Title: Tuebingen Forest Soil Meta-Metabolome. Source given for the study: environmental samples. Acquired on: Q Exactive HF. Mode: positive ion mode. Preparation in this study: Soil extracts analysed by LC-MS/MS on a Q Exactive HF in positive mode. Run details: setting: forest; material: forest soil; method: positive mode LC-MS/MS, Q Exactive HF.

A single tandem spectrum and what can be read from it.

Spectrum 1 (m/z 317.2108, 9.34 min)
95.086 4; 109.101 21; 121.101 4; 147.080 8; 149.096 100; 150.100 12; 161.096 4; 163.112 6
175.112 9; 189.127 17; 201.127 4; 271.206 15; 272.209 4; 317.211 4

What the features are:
1 (317.2108): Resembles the [M+H-H2O]+ spectrum of 12-Hydroxyabietic acid (CC(C)C1=CC2=CCC3C(C)(C(=O)O)CCCC3(C)C2CC1O, m/z 301.2162); the precursor differs by +O. That gives C20H29O3+. Treat the relationship as a lead only.
Peak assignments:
317.211 = C20H29O3+ precursor
271.206 = C19H27O+ (CH2O2 lost)
201.127 = C14H17O+ (C6H12O2 lost)
189.127 = C13H17O+ (C7H12O2 lost)
175.112 = C12H15O+ (C8H14O2 lost)
163.112 = C11H15O+ (C9H14O2 lost)
161.096 = C11H13O+ (C9H16O2 lost)
149.096 = C10H13O+ (C10H16O2 lost)
147.080 = C10H11O+ (C10H18O2 lost)
109.101 = C8H13+
95.086 = C7H11+
